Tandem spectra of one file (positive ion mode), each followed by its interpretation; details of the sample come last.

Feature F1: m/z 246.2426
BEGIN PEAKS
246.2422 | 100 = C14H32NO2+ precursor
228.2322 | 25 = C14H30NO+
244.2058 | 13
124.0879 | 11
88.0759 | 11
106.0857 | 10
85.1006 | 6 = C6H13+
102.0908 | 6
175.0285 | 6
202.2162 | 5 = C12H28NO+
107.0884 | 5
184.2061 | 5 = C12H26N+
END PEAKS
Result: Composition C14H32NO2+; not identified further. Retention time: 4.5 min.

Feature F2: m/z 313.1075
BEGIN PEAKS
249.0909 | 100 = C17H13O2+
231.0807 | 43 = C17H11O+
221.0965 | 27 = C16H13O+
250.0944 | 17
225.0918 | 10 = C15H13O2+
219.0807 | 9 = C16H11O+
232.0848 | 8
263.0744 | 7
235.0774 | 6
207.0797 | 6 = C15H11O+
253.0865 | 5 = C16H13O3+
247.0747 | 4 = C17H11O2+
203.0869 | 4
245.0691 | 4
END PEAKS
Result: C18H17O5+; most likely C18H16O5 as [M+H]+. No structure assigned. Retention time: 3.6 min.

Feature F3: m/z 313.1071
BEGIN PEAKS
249.0909 | 100 = C17H13O2+
231.0805 | 52 = C17H11O+
221.0953 | 23 = C16H13O+
250.0941 | 17
219.0797 | 13 = C16H11O+
232.0840 | 12
225.0921 | 10 = C15H13O2+
107.0490 | 8 = C7H7O+
245.0704 | 8
235.0763 | 8 = C16H11O2+
263.0723 | 7
207.0792 | 6
178.0835 | 5
222.1013 | 5
END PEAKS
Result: C18H17O5+; most likely C18H16O5 as [M+H]+. No structure assigned. Retention time: 3.7 min.

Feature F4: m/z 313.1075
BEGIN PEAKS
267.1018 | 100 = C17H15O3+
249.0909 | 63 = C17H13O2+
225.0912 | 46 = C15H13O2+
221.0964 | 37 = C16H13O+
295.0970 | 25 = C18H15O4+
207.0803 | 19 = C15H11O+
277.0855 | 19 = C18H13O3+
173.0603 | 16 = C11H9O2+
268.1050 | 16
250.0949 | 13
179.0850 | 11 = C14H11+
107.0493 | 10 = C7H7O+
197.0960 | 10 = C14H13O+
210.0677 | 10
END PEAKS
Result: Composition C18H17O5+; not identified further. Retention time: 3.7 min.

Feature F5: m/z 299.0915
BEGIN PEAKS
253.0859 | 100 = C16H13O3+
225.0909 | 89 = C15H13O2+
257.0811 | 55 = C15H13O4+
207.0800 | 41 = C15H11O+
211.0743 | 38
210.0679 | 26 = C14H10O2+•
179.0856 | 25 = C14H11+
197.0954 | 21 = C14H13O+
183.0793 | 16
131.0490 | 14 = C9H7O+
226.0930 | 14
258.0825 | 13
197.0613 | 12
153.0714 | 12
END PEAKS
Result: Composition C17H15O5+; not identified further. Retention time: 3.6 min.

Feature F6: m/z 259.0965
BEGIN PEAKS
123.0441 | 100
149.0597 | 30 = C9H9O2+
121.0646 | 11 = C8H9O+
124.0477 | 10
95.0493 | 9 = C6H7O+
103.0541 | 5 = C8H7+
150.0625 | 3
91.0534 | 3
107.0486 | 3 = C7H7O+
93.0694 | 2 = C7H9+
END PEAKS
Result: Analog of butein (O=C(C=Cc1ccc(O)c(O)c1)c1ccc(O)cc1O); mass difference -13.9793, +H2 -O. Likely C15H14O4, observed as [M+H]+. Likely change: a carbonyl reduced to CH2. The scaffold is a hypothesis. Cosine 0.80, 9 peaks. Retention time: 4.0 min.

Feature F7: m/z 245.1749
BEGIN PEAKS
107.0855 | 100 = C8H11+
163.1483 | 83 = C12H19+
93.0701 | 41 = C7H9+
121.1021 | 33 = C9H13+
109.1018 | 31 = C8H13+
81.0699 | 23 = C6H9+
95.0852 | 22 = C7H11+
153.0903 | 16
79.0541 | 15 = C6H7+
135.1154 | 14
91.0537 | 13 = C7H7+
105.0694 | 12 = C8H9+
209.1526 | 12
109.0645 | 10 = C7H9O+
END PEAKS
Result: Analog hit: 2-(7-hydroxy-6-methyloctyl)-2H-furan-5-one | CC(O)C(C)CCCCCC1C=CC(=O)O1 | [M+H]+ | delta +18.0106 | +H2O. Ion formula C13H25O4+. The link is tentative. Retention time: 3.4 min.

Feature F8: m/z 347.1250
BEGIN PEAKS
311.1023 | 100 = C17H15N2O4+
329.1136 | 92 = C17H17N2O5+
283.1079 | 46 = C16H15N2O3+
269.0931 | 23 = C15H13N2O3+
255.0768 | 22 = C14H11N2O3+
293.0911 | 19 = C17H13N2O3+
312.1057 | 17
330.1158 | 16
255.1113 | 15
347.1228 | 15 = C17H19N2O6+ precursor
213.0657 | 13 = C12H9N2O2+
273.0876 | 13 = C14H13N2O4+
284.1065 | 11
301.1175 | 11 = C16H17N2O4+
END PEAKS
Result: C17H19N2O6+; most likely C17H18N2O6 as [M+H]+. No structure assigned. Retention time: 3.5 min.

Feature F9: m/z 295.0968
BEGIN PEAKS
267.1019 | 100 = C17H15O3+
249.0903 | 68 = C17H13O2+
225.0904 | 52 = C15H13O2+
221.0961 | 37 = C16H13O+
295.0965 | 37 = C18H15O4+ precursor
277.0855 | 22 = C18H13O3+
173.0594 | 21 = C11H9O2+
207.0802 | 19 = C15H11O+
268.1065 | 18
210.0679 | 18 = C14H10O2+•
107.0488 | 10 = C7H7O+
250.0956 | 9
239.1066 | 9 = C16H15O2+
179.0864 | 9 = C14H11+
END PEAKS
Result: Composition C18H15O4+; not identified further. Retention time: 3.7 min.

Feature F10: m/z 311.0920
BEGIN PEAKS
247.0745 | 100 = C17H11O2+
248.0791 | 33
107.0488 | 27 = C7H7O+
265.0847 | 22
237.0929 | 20
219.0802 | 17 = C16H11O+
123.0440 | 14
145.0659 | 10 = C10H9O+
121.0273 | 9
309.1684 | 8
221.0957 | 7 = C16H13O+
229.0760 | 7
254.1765 | 6
197.0144 | 6
END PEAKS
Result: Composition C18H15O5+; not identified further. This ion alone may not settle the call. Retention time: 3.5 min.

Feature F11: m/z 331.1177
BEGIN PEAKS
267.1016 | 100 = C17H15O3+
225.0913 | 55 = C15H13O2+
249.0913 | 52 = C17H13O2+
221.0963 | 34 = C16H13O+
295.0967 | 23 = C18H15O4+
268.1059 | 17
277.0866 | 15 = C18H13O3+
207.0803 | 14 = C15H11O+
250.0945 | 12
107.0493 | 10 = C7H7O+
173.0599 | 9 = C11H9O2+
239.1070 | 9 = C16H15O2+
226.0945 | 9
210.0682 | 8
END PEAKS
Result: C18H19O6+; most likely C18H18O6 as [M+H]+. No structure assigned. Retention time: 3.7 min.

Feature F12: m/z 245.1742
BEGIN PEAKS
107.0858 | 100 = C8H11+
121.1018 | 76 = C9H13+
163.1483 | 74 = C12H19+
161.1338 | 52
119.0855 | 42 = C9H11+
93.0697 | 39 = C7H9+
105.0695 | 22 = C8H9+
95.0861 | 22 = C7H11+
133.1011 | 20 = C10H13+
109.1009 | 20 = C8H13+
81.0694 | 19 = C6H9+
125.0603 | 14 = C7H9O2+
191.1428 | 12 = C13H19O+
135.1137 | 12
END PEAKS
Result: C13H25O4+; most likely C13H24O4 as [M+H]+. No structure assigned. Retention time: 3.3 min.

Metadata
Sample origin: Ceratotherium simum simum
Acquired on: maXis
Preparation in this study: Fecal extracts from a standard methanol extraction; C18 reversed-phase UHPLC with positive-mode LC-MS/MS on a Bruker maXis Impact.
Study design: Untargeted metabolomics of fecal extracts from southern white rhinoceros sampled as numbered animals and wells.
Sample metadata: method: C18 RP-UHPLC, positive mode, Bruker maXis Impact; extract: methanol; material: feces
Dataset: SD Zoo - TheWilds - Maxis
MassIVE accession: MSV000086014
